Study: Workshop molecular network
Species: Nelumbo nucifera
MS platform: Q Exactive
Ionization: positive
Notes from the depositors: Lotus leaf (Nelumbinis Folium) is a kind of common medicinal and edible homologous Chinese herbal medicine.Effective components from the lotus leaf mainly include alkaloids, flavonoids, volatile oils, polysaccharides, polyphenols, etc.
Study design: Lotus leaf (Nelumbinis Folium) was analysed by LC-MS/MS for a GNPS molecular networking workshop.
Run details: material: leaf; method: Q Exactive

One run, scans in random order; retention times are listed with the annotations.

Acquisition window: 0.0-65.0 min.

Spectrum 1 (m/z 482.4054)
89.0602 <100> / 133.0859 <54> / 219.1740 <11> C15H23O+ / 177.1124 <9> / 57.0707 <6> C4H9+ / 283.1754 <5> C12H27O7+ / 71.0860 <4> C5H11+ / 90.0635 <4> / 87.0443 <3> / 85.1016 <3> / 408.0900 <3>
Interpretation: Ion C25H56NO7+, likely [M+NH4]+ of C25H52O7; structure open. Class: Organooxygen compounds. tR 37.1 min.
Possible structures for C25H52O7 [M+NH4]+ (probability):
CCCCCCCCCCCCCOCCOCCOCCOCCOCCOCCO 0.30
CC(C)CCCCCCCCCCOCCOCCOCCOCCOCCOCCO 0.11
not listed 0.59

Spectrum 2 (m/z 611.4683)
81.0704 <100> C6H9+ / 95.0859 <93> C7H11+ / 67.0549 <69> C5H7+ / 93.0703 <68> C7H9+ / 532.2422 <67> / 133.1012 <65> C10H13+ / 121.1012 <64> C9H13+ / 107.0858 <58> C8H11+ / 147.1166 <58> C11H15+ / 119.0856 <56> C9H11+ / 259.2052 <55> C18H27O+ / 159.1168 <53> C12H15+ / 109.1014 <51> C8H13+ / 145.1012 <47> C11H13+ / 161.1323 <46> C12H17+ / 135.1167 <45> C10H15+ / 105.0702 <44> C8H9+ / 173.1324 <41> C13H17+
Interpretation: Ion formula C39H63O5+; adduct and structure open. tR 39.7 min.

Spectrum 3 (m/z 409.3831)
95.0859 <100> C7H11+ / 109.1015 <93> C8H13+ / 149.1324 <60> C11H17+ / 81.0704 <51> C6H9+ / 123.1169 <49> C9H15+ / 137.1325 <46> C10H17+ / 191.1795 <46> C14H23+ / 121.1015 <44> C9H13+ / 313.2047 <43> / 135.1166 <39> C10H15+ / 409.3827 <37> C30H49+ precursor / 163.1481 <30> C12H19+ / 107.0859 <29> C8H11+ / 89.0603 <26> / 217.1946 <25> C16H25+ / 161.1325 <22> C12H17+ / 57.0707 <22> C4H9+ / 203.1793 <22> C15H23+
Interpretation: Ion formula C30H49+; adduct and structure open. tR 39.3 min.

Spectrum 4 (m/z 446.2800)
212.1182 <100> C13H14N3+ / 428.2693 <87> C28H34N3O+ (H2O lost) / 233.1534 <58> C15H21O2+ / 219.1742 <41> C15H23O+ / 429.2734 <26> / 234.1567 <22> / 179.1070 <19> C11H15O2+ / 178.1227 <18> C11H16NO+ / 446.2765 <17> C28H36N3O2+ precursor / 195.0919 <16> C13H11N2+ / 444.2628 <16> / 213.1211 <15> / 149.0233 <15> / 71.0860 <13> C5H11+ / 57.0705 <11> C4H9+ / 83.0859 <10> C6H11+ / 232.9277 <10> / 91.0577 <9>
Interpretation: C28H36N3O2+ fits the precursor and fragments; [M+H]+ of C28H35N3O2. Structure not assigned. tR 38.3 min.

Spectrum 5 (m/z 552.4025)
184.0733 <100> C5H15NO4P+ / 104.1072 <75> C5H14NO+ / 57.0707 <17> C4H9+ / 95.0859 <14> C7H11+ / 219.1743 <12> C15H23O+ / 71.0861 <12> C5H11+ / 86.0969 <11> C5H12N+ / 85.1016 <10> C6H13+ / 81.0703 <9> C6H9+ / 109.1013 <9> C8H13+ / 69.0704 <6> C5H9+ / 89.0602 <5> / 83.0862 <5> C6H11+ / 105.1106 <4> / 55.0547 <4> C4H7+ / 97.1015 <4> C7H13+ / 185.0760 <4> / 67.0547 <4>
Interpretation: Fragments are those of a lysophosphatidylcholine. Mass fits LPC 20:0, C28H58NO7P, as [M+H]+. tR 40.7 min.

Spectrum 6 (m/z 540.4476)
89.0602 <100> / 133.0859 <61> / 177.1122 <10> / 219.1738 <5> C15H23O+ / 90.0634 <4> / 134.0888 <4>
Interpretation: Ion C28H62NO8+, likely [M+NH4]+ of C28H58O8; structure open. tR 39.4 min.
Possible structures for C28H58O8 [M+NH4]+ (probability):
CCCCCCCCCCCCCCOCCOCCOCCOCCOCCOCCOCCO 0.21
CCCCCCCCCCCCC(C)OCCOCCOCCOCCOCCOCCOCCO (in silico) 0.08
not listed 0.71

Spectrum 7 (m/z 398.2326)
149.0232 <100> C8H5O3+ / 398.2327 <14> C24H32NO4+ precursor / 150.0265 <10> / 147.1167 <7> C11H15+ / 296.1282 <7> C18H18NO3+ / 135.1170 <7> C10H15+ / 85.1017 <7> C6H13+ / 109.1014 <6> C8H13+ / 161.1322 <6> C12H17+ / 95.0859 <6> C7H11+ / 57.0706 <5> C4H9+ / 71.0861 <5> C5H11+ / 81.0704 <5> C6H9+ / 115.9641 <5> / 69.0704 <4> / 123.1170 <3> / 121.1013 <3>
Interpretation: Ion formula C24H32NO4+; adduct and structure open. tR 36.5 min.

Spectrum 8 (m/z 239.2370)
57.0706 <100> C4H9+ / 71.0861 <68> C5H11+ / 95.0859 <59> C7H11+ / 85.1016 <40> C6H13+ / 81.0704 <35> C6H9+ / 195.0917 <33> / 119.0605 <31> / 94.0655 <30> / 67.0549 <26> C5H7+ / 83.0860 <23> C6H11+ / 109.1014 <22> C8H13+ / 156.0504 <21> / 69.0705 <17> C5H9+ / 122.0601 <14> / 97.1015 <12> C7H13+ / 223.0862 <12> / 55.0550 <12> C4H7+ / 133.0347 <9>
Interpretation: Ion formula C16H31O+; adduct and structure open. tR 39.1 min.

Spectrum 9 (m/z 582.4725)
368.3517 <100> C23H46NO2+ / 123.1169 <38> C9H15+ / 311.2939 <33> C20H39O2+ / 369.3551 <31> / 102.0916 <20> C5H12NO+ / 219.1741 <14> C15H23O+ / 81.0704 <13> C6H9+ / 89.0601 <12> / 133.0858 <7> / 115.0390 <7> C5H7O3+ / 133.1011 <7> C10H13+ / 312.2973 <5> / 95.0857 <5> C7H11+ / 119.0856 <5> C9H11+ / 62.0607 <5> C2H8NO+ / 394.3658 <5> / 366.2178 <4> / 105.0700 <4> C8H9+
Interpretation: Ion formula C34H64NO6+; adduct and structure open. tR 41.1 min.

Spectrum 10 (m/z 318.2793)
91.0546 <100> C7H7+ / 318.2767 <20> C21H36NO+ precursor / 219.1743 <16> C15H23O+ (C6H13N lost) / 57.0705 <15> C4H9+ / 89.0600 <9> / 95.0858 <9> C7H11+ / 84.9602 <9> / 60.0450 <8> C2H6NO+ / 81.0703 <8> C6H9+ / 123.1169 <7> C9H15+ / 85.1014 <6> C6H13+ / 109.1011 <6> C8H13+ / 69.0706 <6> C5H9+ / 219.9911 <5> / 71.0860 <5> C5H11+ / 93.0701 <4> C7H9+ / 211.2049 <4> C14H27O+ / 92.0577 <4>
Interpretation: Ion formula C21H36NO+; adduct and structure open. tR 38.8 min.

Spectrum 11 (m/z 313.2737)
57.0706 <100> C4H9+ / 71.0862 <79> C5H11+ / 85.1017 <55> C6H13+ / 95.0859 <44> C7H11+ / 313.2734 <43> C19H37O3+ precursor / 57.0342 <31> C3H5O+ / 83.0860 <28> C6H11+ / 81.0704 <26> C6H9+ / 109.1014 <23> C8H13+ / 69.0705 <19> C5H9+ / 97.1016 <14> C7H13+ / 67.0549 <13> C5H7+ / 123.1169 <10> C9H15+ / 257.2473 <8> C16H33O2+ (C3H4O lost) / 55.0550 <8> C4H7+ / 89.0602 <6> / 103.0756 <6> C5H11O2+ / 270.2788 <5>
Interpretation: Lipid MG 16:0 (C19H38O4, [M+H-H2O]+); chains and positions are not fixed. tR 39.0 min.
